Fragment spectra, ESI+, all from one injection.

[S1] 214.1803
81.0705: 42 C6H9+ loss of C6H15NO2 | 83.0861: 17 C6H11+ loss of C6H13NO2 | 85.0653: 14 C5H9O+ loss of C7H15NO | 95.0496: 27 C6H7O+ loss of C6H17NO
95.0860: 100 C7H11+ loss of C5H13NO2 | 97.0652: 10 C6H9O+ loss of C6H15NO | 105.0450: 17 | 109.1014: 23 C8H13+ loss of C4H11NO2
119.0856: 10 C9H11+ loss of C3H13NO2 | 133.1012: 12 C10H13+ loss of C2H11NO2 | 135.1168: 8 C10H15+ loss of C2H9NO2 | 137.1324: 10 C10H17+ loss of C2H7NO2
141.0004: 69 | 158.0270: 39 | 161.1324: 47 C12H17+ loss of 2 H2O + NH3 | 179.1429: 30 C12H19O+ loss of H2O + NH3
197.1536: 13 C12H21O2+ loss of NH3 | 214.1803: 12 C12H24NO2+ (precursor)
ID: Composition C12H24NO2+; not identified further. Estimated probability 0.91. Observed at 558 s.

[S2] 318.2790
81.0704: 2 | 84.0814: 5 C5H10N+ | 85.0654: 2 | 91.0547: 43 C7H7+
95.0860: 3 | 109.1014: 5 C8H13+ | 118.0415: 4 | 127.1119: 10 C8H15O+ loss of C13H21N
136.1119: 3 | 149.0961: 2 | 177.0910: 3 | 183.1743: 84 C12H23O+ loss of C9H13N
191.1303: 27 C12H17NO+• | 209.1169: 2 | 226.2164: 10 C14H28NO+ loss of C7H8 | 237.1119: 4
269.1378: 2 | 318.2780: 100 C21H36NO+ (precursor)
ID: Composition C21H36NO+; not identified further. Estimated probability 1.00. Observed at 577 s.

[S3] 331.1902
107.0859: 4 C8H11+ | 119.0857: 3 C9H11+ | 183.1015: 4 C10H15O3+ loss of C10H12O | 183.1171: 3 C14H15+ loss of C6H12O4
203.1066: 31 C13H15O2+ loss of C7H12O2 | 211.1126: 4 C15H15O+ loss of C5H12O3 | 215.1066: 6 C14H15O2+ loss of C6H12O2 | 225.1278: 4 C16H17O+ loss of C4H10O3
229.1329: 8 | 243.1380: 6 C16H19O2+ loss of C4H8O2 | 243.1741: 4 C17H23O+ loss of C3H4O3 | 253.1584: 3 C18H21O+ loss of C2H6O3
271.1360: 5 | 271.1692: 5 C18H23O2+ loss of C2H4O2 | 285.1843: 7 | 303.1693: 6
313.1793: 7 | 331.1899: 100 C20H27O4+ (precursor)
ID: Composition C20H27O4+; not identified further. Estimated probability 0.99. Observed at 558 s.

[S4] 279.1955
107.0858: 3 | 119.0856: 4 C9H11+ loss of C8H16O3 | 131.0855: 4 C10H11+ loss of C7H16O3 | 133.1011: 3
145.1011: 19 C11H13+ loss of C6H14O3 | 159.1167: 18 C12H15+ loss of C5H12O3 | 163.1116: 4 C11H15O+ loss of C6H12O2 | 173.0962: 2
173.1325: 3 | 191.1065: 13 C12H15O2+ loss of C5H12O | 201.1636: 20 C15H21+ loss of C2H6O3 | 205.1224: 8 C13H17O2+ loss of C4H10O
205.1585: 12 C14H21O+ loss of C3H6O2 | 219.1382: 4 | 219.1739: 7 C15H23O+ loss of C2H4O2 | 247.1296: 3
247.1689: 100 C16H23O2+ loss of CH4O | 279.1952: 15 C17H27O3+ (precursor)
ID: Composition C17H27O3+; not identified further. Estimated probability 1.00. Observed at 588 s.

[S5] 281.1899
119.0857: 4 C9H11+ loss of C11H14O | 133.1012: 4 C10H13+ loss of C10H12O | 147.0804: 3 | 147.1169: 3 C11H15+ loss of C9H10O
161.0962: 5 C11H13O+ loss of C9H12 | 175.1117: 4 C12H15O+ loss of C8H10 | 189.0910: 4 | 189.1275: 4 C13H17O+ loss of C7H8
203.1066: 5 | 203.1429: 3 | 211.1117: 79 C15H15O+ loss of C5H10 | 221.1170: 9
221.1535: 3 | 223.1117: 20 C16H15O+ loss of C4H10 | 249.1125: 4 | 249.1487: 6
266.1664: 18 C19H22O+• | 281.1902: 100 C20H25O+ (precursor)
ID: Composition C20H25O+; not identified further. Estimated probability 1.00. Observed at 571 s.

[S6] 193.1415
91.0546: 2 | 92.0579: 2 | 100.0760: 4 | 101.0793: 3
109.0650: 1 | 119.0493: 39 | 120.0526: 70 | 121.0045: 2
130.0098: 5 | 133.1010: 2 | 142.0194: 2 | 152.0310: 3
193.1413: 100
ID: Not annotated. Observed at 576 s.

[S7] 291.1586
149.0234: 100 C8H5O3+ loss of C9H18O | 157.1012: 24 C12H13+ loss of C5H10O4 | 171.1168: 31 C13H15+ loss of C4H8O4 | 174.9525: 58
177.0546: 28 C10H9O3+ loss of C7H14O | 193.9938: 35 | 213.1271: 24 C15H17O+ loss of C2H6O3 | 217.1219: 25 C14H17O2+ loss of C3H6O2
222.0246: 25 | 231.1016: 26 C14H15O3+ loss of C3H8O | 231.1378: 45 C15H19O2+ loss of C2H4O2 | 238.9635: 22
243.2511: 55 | 245.1535: 22 C16H21O2+ loss of CH2O2 | 259.1326: 27 C16H19O3+ loss of CH4O | 273.1483: 31 C17H21O3+ loss of H2O
273.1844: 26 | 291.1585: 91 C17H23O4+ (precursor)
ID: Composition C17H23O4+; not identified further. Estimated probability 0.96. Observed at 574 s.

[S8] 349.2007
107.0859: 16 C8H11+ | 111.0807: 15 C7H11O+ | 123.0807: 22 C8H11O+ | 139.0754: 17 C8H11O2+
229.1223: 17 C15H17O2+ loss of C5H12O3 | 243.1379: 17 C16H19O2+ loss of C4H10O3 | 257.1171: 16 | 257.1533: 14 C17H21O2+ loss of C3H8O3
271.1328: 18 C17H19O3+ loss of C3H10O2 | 271.1691: 18 C18H23O2+ loss of C2H6O3 | 285.1847: 18 C19H25O2+ loss of CH2O2 + H2O | 289.1433: 18 C17H21O4+ loss of C3H8O
303.1954: 15 C19H27O3+ loss of CH2O2 | 313.1797: 18 C20H25O3+ loss of 2 H2O | 317.1383: 19 | 317.1748: 16 C19H25O4+ loss of CH4O
331.1904: 50 C20H27O4+ loss of H2O | 349.2009: 100 C20H29O5+ (precursor)
ID: Composition C20H29O5+; not identified further. Estimated probability 0.99. Observed at 560 s.

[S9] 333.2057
81.0705: 37 C6H9+ | 93.0703: 28 C7H9+ | 95.0860: 45 C7H11+ | 107.0858: 33 C8H11+
123.0806: 47 C8H11O+ | 133.1013: 45 C10H13+ | 151.1117: 31 C10H15O+ loss of C10H14O3 | 157.1011: 28 C12H13+ loss of C8H16O4
213.1273: 33 C15H17O+ loss of C5H12O3 | 241.1217: 29 | 255.1377: 30 C17H19O2+ loss of C3H10O2 | 273.1482: 45 C17H21O3+ loss of C3H8O
273.1845: 29 | 287.2002: 41 | 301.1443: 41 | 315.1586: 30
315.1953: 55 C20H27O3+ loss of H2O | 333.2057: 100 C20H29O4+ (precursor)
ID: Composition C20H29O4+; not identified further. Estimated probability 0.99. Observed at 578 s.

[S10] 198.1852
81.0705: 20 C6H9+ loss of C6H15NO | 83.0861: 58 C6H11+ loss of C6H13NO | 86.0606: 11 C4H8NO+ loss of C8H16 | 93.0703: 9 C7H9+ loss of C5H15NO
95.0859: 16 C7H11+ loss of C5H13NO | 97.0652: 16 C6H9O+ loss of C6H15N | 97.1016: 43 C7H13+ loss of C5H11NO | 100.0761: 20 C5H10NO+ loss of C7H14
107.0858: 20 C8H11+ loss of C4H13NO | 111.0807: 17 C7H11O+ loss of C5H13N | 114.0916: 20 C6H12NO+ loss of C6H12 | 121.1013: 17 C9H13+ loss of C3H11NO
123.1169: 9 C9H15+ loss of C3H9NO | 125.0962: 12 C8H13O+ loss of C4H11N | 128.1070: 11 C7H14NO+ loss of C5H10 | 163.1480: 72 C12H19+ loss of H2O + NH3
181.1586: 43 C12H21O+ loss of NH3 | 198.1851: 100 C12H24NO+ (precursor)
ID: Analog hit: 3-hydroxylauric acid | CCCCCCCCCC(O)CC(=O)O | [M+H-H2O]+ | delta -0.9840 | +HN -O. That gives C12H24NO+. Suggests O replaced by NH (such as acid to amide). Observed at 584 s.

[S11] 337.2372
81.0705: 16 C6H9+ | 93.0703: 20 C7H9+ | 95.0860: 18 C7H11+ | 105.0702: 12 C8H9+
107.0858: 25 C8H11+ | 109.1014: 17 C8H13+ | 119.0857: 11 C9H11+ | 121.1013: 19 C9H13+
125.0962: 11 C8H13O+ | 133.1012: 10 C10H13+ | 147.1168: 17 C11H15+ loss of C9H18O4 | 149.1325: 100 C11H17+ loss of C9H16O4
165.1274: 26 C11H17O+ loss of C9H16O3 | 167.1431: 10 C11H19O+ loss of C9H14O3 | 171.1016: 19 C9H15O3+ loss of C11H18O | 245.1168: 10
319.2270: 11 C20H31O3+ loss of H2O | 337.2369: 12 C20H33O4+ (precursor)
ID: Composition C20H33O4+; not identified further. Estimated probability 1.00. Observed at 578 s.

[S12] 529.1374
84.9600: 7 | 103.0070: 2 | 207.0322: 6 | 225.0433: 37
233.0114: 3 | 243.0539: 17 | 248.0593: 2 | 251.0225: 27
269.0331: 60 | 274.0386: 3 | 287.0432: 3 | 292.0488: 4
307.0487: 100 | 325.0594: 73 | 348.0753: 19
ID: Unassigned. Observed at 575 s.

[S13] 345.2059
107.0858: 16 C8H11+ | 119.0856: 15 C9H11+ | 157.1012: 15 C12H13+ loss of C9H16O4 | 173.0961: 16 C12H13O+ loss of C9H16O3
211.1125: 17 C15H15O+ loss of C6H14O3 | 225.1279: 21 C16H17O+ loss of C5H12O3 | 239.1436: 15 C17H19O+ loss of C4H10O3 | 253.1227: 15
267.1376: 18 C18H19O2+ loss of C3H10O2 | 267.1738: 22 | 285.1484: 27 C18H21O3+ loss of C3H8O | 285.1841: 17
299.1638: 25 | 313.1429: 20 | 313.1796: 31 C20H25O3+ loss of CH4O | 327.1587: 21
327.1952: 16 | 345.2076: 100 C21H29O4+ (precursor)
ID: Composition C21H29O4+; not identified further. Estimated probability 1.00. Observed at 582 s.

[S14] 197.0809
81.0340: 2 C5H5O+ loss of C5H8O3 | 91.0546: 3 C7H7+ loss of C3H6O4 | 119.0492: 2 C8H7O+ loss of C2H6O3 | 121.1012: 3
123.0805: 6 C8H11O+ loss of C2H2O3 | 133.0647: 4 C9H9O+ loss of CH2O2 + H2O | 137.0596: 3 C8H9O2+ loss of C2H4O2 | 137.0960: 2
151.0752: 30 C9H11O2+ loss of CH2O2 | 155.0701: 13 C8H11O3+ loss of C2H2O | 179.0701: 86 C10H11O3+ loss of H2O | 197.0806: 100 C10H13O4+ (precursor)
ID: C10H12O4, seen as [M+H]+. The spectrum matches Xanthoxylin, COc1cc(O)c(C(C)=O)c(OC)c1 (MSI level 2). Observed at 567 s.

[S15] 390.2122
83.0497: 5 C5H7O+ | 95.0859: 2 | 101.0601: 12 C5H9O2+ | 111.0443: 31 C6H7O2+
129.0547: 17 C6H9O3+ | 147.0651: 5 C6H11O4+ | 169.0859: 14 C9H13O3+ | 187.0964: 80 C9H15O4+
227.1273: 8 C12H19O4+ loss of C6H13NO4 | 245.1380: 9 C12H21O5+ loss of C6H11NO3 | 373.1855: 100 C18H29O8+ loss of NH3
ID: Composition C18H32NO8+; not identified further. Likely class: Carboxylic acids and derivatives. Estimated probability 1.00. Observed at 580 s.

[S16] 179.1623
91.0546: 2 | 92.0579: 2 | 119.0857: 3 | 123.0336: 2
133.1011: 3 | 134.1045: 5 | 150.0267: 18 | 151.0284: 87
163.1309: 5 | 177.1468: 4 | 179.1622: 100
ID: Not annotated. Observed at 579 s.

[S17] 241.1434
81.0705: 19 C6H9+ loss of C7H12O4 | 93.0703: 22 C7H9+ loss of C6H12O4 | 95.0860: 32 C7H11+ loss of C6H10O4 | 107.0494: 13 C7H7O+ loss of C6H14O3
107.0859: 26 C8H11+ loss of C5H10O4 | 121.1013: 29 C9H13+ loss of C4H8O4 | 135.1168: 42 C10H15+ loss of C3H6O4 | 145.1012: 36 C11H13+ loss of C2H8O4
149.0961: 16 C10H13O+ loss of C3H8O3 | 163.1117: 100 C11H15O+ loss of C2H6O3 | 181.0858: 13 C10H13O3+ loss of C3H8O | 181.1223: 36 C11H17O2+ loss of C2H4O2
191.1066: 47 C12H15O2+ loss of CH6O2 | 205.1222: 19 C13H17O2+ loss of 2 H2O | 209.1171: 45 C12H17O3+ loss of CH4O | 223.1329: 15 C13H19O3+ loss of H2O
223.1682: 14 | 227.1277: 92 C12H19O4+ loss of CH2
ID: C13H21O4+; most likely C13H20O4 as [M+H]+. No structure assigned. Estimated probability 0.89. Observed at 558 s.

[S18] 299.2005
95.0860: 11 C7H11+ | 119.0856: 12 C9H11+ loss of C11H16O2 | 123.0807: 11 C8H11O+ loss of C12H16O | 133.1012: 10 C10H13+ loss of C10H14O2
161.0960: 12 C11H13O+ loss of C9H14O | 165.0911: 12 C10H13O2+ loss of C10H14 | 166.0867: 11 | 171.1166: 11 C13H15+ loss of C7H12O2
183.1167: 12 C14H15+ loss of C6H12O2 | 197.1326: 38 C15H17+ loss of C5H10O2 | 207.1011: 13 | 211.1122: 22 C15H15O+ loss of C5H12O
211.1480: 16 C16H19+ loss of C4H8O2 | 239.1468: 11 | 240.2321: 10 | 253.1951: 100 C19H25+ loss of CH2O2
281.1898: 37 C20H25O+ loss of H2O | 299.2005: 58 C20H27O2+ (precursor)
ID: Composition C20H27O2+; not identified further. Estimated probability 1.00. Observed at 572 s.

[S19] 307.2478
95.0860: 11 C7H11+ | 115.1120: 100 C7H15O+ loss of C9H20O4 | 117.0912: 54 C6H13O2+ loss of C10H22O3 | 119.0857: 12 C9H11+ loss of C7H24O5
145.1010: 10 C11H13+ loss of C5H22O5 | 159.1168: 14 C12H15+ loss of C4H20O5 | 173.0960: 10 | 173.1536: 78 C10H21O2+ loss of C6H14O3
187.1118: 15 | 201.1272: 10 | 215.1064: 11 | 229.1222: 13
233.1169: 12 | 247.1326: 16 | 261.1847: 9 | 275.1278: 11
289.1791: 15 | 307.2502: 10 C16H35O5+ (precursor)
ID: C16H35O5+; most likely C16H34O5 as [M+H]+. No structure assigned. Likely class: Organooxygen compounds. Estimated probability 0.93. Observed at 585 s.

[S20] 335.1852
89.0602: 29 | 95.0860: 35 C7H11+ | 107.0858: 36 C8H11+ | 109.1014: 35 C8H13+
119.0857: 27 C9H11+ | 173.0961: 27 C12H13O+ loss of C7H14O4 | 201.0910: 32 C13H13O2+ loss of C6H14O3 | 215.1067: 31 C14H15O2+ loss of C5H12O3
215.1425: 35 | 229.1224: 29 C15H17O2+ loss of C4H10O3 | 243.1379: 40 C16H19O2+ loss of C3H8O3 | 257.1533: 53 C17H21O2+ loss of C2H6O3
275.1639: 45 C17H23O3+ loss of C2H4O2 | 285.1483: 26 C18H21O3+ loss of CH6O2 | 303.1589: 54 C18H23O4+ loss of CH4O | 317.1742: 36
317.2109: 36 | 335.1842: 100 C19H27O5+ (precursor)
ID: Composition C19H27O5+; not identified further. Estimated probability 1.00. Observed at 565 s.

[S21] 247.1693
119.0857: 14 C9H11+ loss of C7H12O2 | 131.0855: 15 C10H11+ loss of C6H12O2 | 145.1012: 41 C11H13+ loss of C5H10O2 | 159.1168: 39 C12H15+ loss of C4H8O2
173.0961: 20 C12H13O+ loss of C4H10O | 173.1324: 17 C13H17+ loss of C3H6O2 | 187.0753: 10 | 187.1118: 28 C13H15O+ loss of C3H8O
187.1479: 14 C14H19+ loss of C2H4O2 | 191.1066: 20 C12H15O2+ loss of C4H8 | 201.1273: 11 C14H17O+ loss of C2H6O | 201.1637: 28 C15H21+ loss of CH2O2
205.1222: 13 C13H17O2+ loss of C3H6 | 205.1584: 18 C14H21O+ loss of C2H2O | 215.1067: 11 | 219.1739: 12 C15H23O+ loss of CO
229.1219: 14 | 247.1689: 100 C16H23O2+ (precursor)
ID: Composition C16H23O2+; not identified further. Estimated probability 1.00. Observed at 588 s.

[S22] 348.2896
81.0705: 2 | 91.0546: 54 C7H7+ | 95.0860: 2 | 107.0859: 1
119.0857: 2 | 121.1015: 1 | 225.0431: 2 | 256.2268: 24 C15H30NO2+ loss of C7H8
256.2629: 8 | 269.0328: 2 | 288.1645: 1 | 307.0487: 2
313.1774: 1 | 316.1590: 2 | 325.0592: 1 | 330.1763: 1
331.1895: 3 | 348.2890: 100 C22H38NO2+ (precursor)
ID: C22H38NO2+; most likely C22H38NO2 as [M]+. No structure assigned. Estimated probability 0.93. Observed at 586 s.
Candidates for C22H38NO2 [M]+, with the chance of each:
C[N+](C)(CCCCCCCCCCCCC(=O)O)Cc1ccccc1 (in silico) (19%)
something else (81%)

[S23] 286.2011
81.0705: 37 C6H9+ | 83.0861: 22 C6H11+ | 93.0704: 17 C7H9+ loss of C8H19NO4 | 95.0860: 31 C7H11+ loss of C8H17NO4
97.1016: 15 C7H13+ loss of C8H15NO4 | 107.0859: 24 C8H11+ loss of C7H17NO4 | 121.1013: 25 C9H13+ loss of C6H15NO4 | 163.1481: 100 C12H19+ loss of C3H9NO4
173.1325: 40 C13H17+ loss of C2H11NO4 | 180.1747: 17 C12H22N+ loss of C3H6O4 | 181.1586: 38 C12H21O+ loss of C3H7NO3 | 191.1430: 25 C13H19O+ loss of C2H9NO3
209.1536: 22 C13H21O2+ loss of C2H7NO2 | 226.1802: 45 C13H24NO2+ loss of C2H4O2 | 237.1485: 52 C14H21O3+ loss of CH7NO | 245.0783: 97
259.1902: 30 C14H27O4+ loss of HCN | 286.2049: 15 C15H28NO4+ (precursor)
ID: Composition C15H28NO4+; not identified further. Estimated probability 0.99. Observed at 578 s.

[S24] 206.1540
91.0546: 1 | 93.0704: 3 C7H9+ loss of C6H11NO | 100.0761: 4 C5H10NO+ loss of C8H10 | 105.0703: 1
118.0653: 2 C8H8N+ loss of C5H12O | 119.0493: 35 C8H7O+ loss of C5H13N | 122.0604: 1 | 133.0285: 3
133.0649: 20 C9H9O+ loss of C4H11N | 135.1168: 1 | 146.0957: 3 | 164.1070: 41 C10H14NO+ loss of C3H6
165.0909: 1 | 165.1273: 1 | 206.1538: 100 C13H20NO+ (precursor)
ID: Composition C13H20NO+; not identified further. Estimated probability 1.00. Observed at 560 s.

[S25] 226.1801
81.0705: 20 C6H9+ loss of C7H15NO2 | 83.0861: 21 C6H11+ loss of C7H13NO2 | 93.0703: 8 C7H9+ loss of C6H15NO2 | 95.0860: 18 C7H11+ loss of C6H13NO2
97.0652: 6 C6H9O+ loss of C7H15NO | 97.1016: 14 C7H13+ loss of C6H11NO2 | 100.0761: 5 C5H10NO+ loss of C8H14O | 107.0859: 15 C8H11+ loss of C5H13NO2
111.0807: 5 C7H11O+ loss of C6H13NO | 114.0916: 5 C6H12NO+ loss of C7H12O | 121.1013: 12 C9H13+ loss of C4H11NO2 | 124.1122: 7 C8H14N+ loss of C5H10O2
163.1481: 28 C12H19+ loss of CH5NO2 | 173.1325: 8 C13H17+ loss of 2 H2O + NH3 | 180.1746: 56 C12H22N+ loss of CH2O2 | 181.1587: 12 C12H21O+ loss of CH3NO
198.1852: 12 | 226.1799: 100 C13H24NO2+ (precursor)
ID: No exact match. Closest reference: Brassylic acid, O=C(O)CCCCCCCCCCCC(=O)O ([M+H-H2O]+ 227.1642), shifted by -0.9840 (+HN -O). That gives C13H24NO2+. Reads as O replaced by NH (such as acid to amide). The formula is firmer than the structure. Observed at 586 s.

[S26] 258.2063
81.0705: 9 C6H9+ loss of C8H19NO3 | 83.0861: 8 C6H11+ loss of C8H17NO3 | 93.0703: 3 | 95.0860: 8 C7H11+ loss of C7H17NO3
97.0652: 3 | 97.1016: 6 C7H13+ loss of C7H15NO3 | 107.0858: 6 C8H11+ loss of C6H17NO3 | 111.0807: 3
121.1013: 5 C9H13+ loss of C5H15NO3 | 163.1480: 21 C12H19+ loss of C2H9NO3 | 173.1324: 7 C13H17+ loss of CH11NO3 | 180.1746: 19 C12H22N+ loss of C2H6O3
181.1586: 11 C12H21O+ loss of C2H7NO2 | 198.1852: 5 C12H24NO+ loss of C2H4O2 | 208.1691: 3 | 226.1799: 100 C13H24NO2+ loss of CH4O
227.1638: 2 | 258.2054: 3 C14H28NO3+ (precursor)
ID: C14H28NO3+; most likely C14H27NO3 as [M+H]+. No structure assigned. Estimated probability 0.99. Observed at 586 s.
Candidates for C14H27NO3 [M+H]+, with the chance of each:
COC(=O)CCCCCCCCCCCC(N)=O (in silico) (9%)
14-amino-14-oxotetradecanoic acid, NC(=O)CCCCCCCCCCCCC(=O)O (in silico) (3%)
something else (88%)

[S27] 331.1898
107.0859: 17 C8H11+ | 119.0858: 19 C9H11+ | 133.1012: 17 C10H13+ loss of C10H14O4 | 157.1011: 18 C12H13+ loss of C8H14O4
183.1168: 18 C14H15+ loss of C6H12O4 | 197.1325: 15 C15H17+ loss of C5H10O4 | 203.1066: 21 C13H15O2+ loss of C7H12O2 | 211.1121: 18 C15H15O+ loss of C5H12O3
225.1282: 14 C16H17O+ loss of C4H10O3 | 229.1223: 14 C15H17O2+ loss of C5H10O2 | 243.1373: 14 | 257.1534: 17 C17H21O2+ loss of C3H6O2
271.1332: 23 C17H19O3+ loss of C3H8O | 271.1690: 25 C18H23O2+ loss of C2H4O2 | 285.1844: 27 | 299.1642: 19 C19H23O3+ loss of CH4O
313.1796: 39 C20H25O3+ loss of H2O | 331.1904: 100 C20H27O4+ (precursor)
ID: Composition C20H27O4+; not identified further. Estimated probability 1.00. Observed at 578 s.

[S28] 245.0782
143.0855: 5 C11H11+ loss of CH3NaO4 | 149.0233: 26 C8H5O3+ loss of C4H9NaO | 157.1012: 8 | 159.1169: 4
171.0802: 4 C12H11O+ loss of H3NaO3 | 171.1166: 7 | 177.0547: 4 C10H9O3+ loss of C2H5NaO | 185.0961: 12
185.1321: 9 | 199.1113: 4 | 199.1483: 4 | 203.1062: 5
213.0916: 4 | 217.1219: 5 | 227.1069: 4 | 227.1429: 5
229.0087: 6 | 245.0784: 100 C12H14NaO4+ (precursor)
ID: C12H14NaO4+; most likely C12H14O4 as [M+Na]+. No structure assigned. Estimated probability 0.90. Observed at 576 s.

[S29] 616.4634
89.0602: 2 | 99.0809: 5 C6H11O+ | 101.0965: 3 | 115.0756: 10 C6H11O2+
117.0912: 100 C6H13O2+ | 158.1175: 2 | 175.1329: 44 C9H19O3+ | 233.1746: 17 C12H25O4+
291.2162: 5 | 599.4367: 4
ID: PPG (10), CC(O)COC(C)COC(C)COC(C)COC(C)COC(C)COC(C)COC(C)COC(C)COC(C)CO or a close isomer (C30H62O11, [M+NH4]+). Estimated probability 0.95. Observed at 587 s.
Candidates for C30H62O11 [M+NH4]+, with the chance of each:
PPG (10), CC(O)COC(C)COC(C)COC(C)COC(C)COC(C)COC(C)COC(C)COC(C)COC(C)CO (48%)
CC(O)COC(C)COC(C)COC(C)COC(C)COCC(C)OCC(C)OCC(C)OCC(C)OCC(C)O (10%)
something else (42%)

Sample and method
Source given for the study: Microbiota
MS platform: Q Exactive
Material: coral reef dissolved organic matter
Method: Q Exactive
Project: 190325 TX CU18 MCSMAC MeOH H20 FA
MassIVE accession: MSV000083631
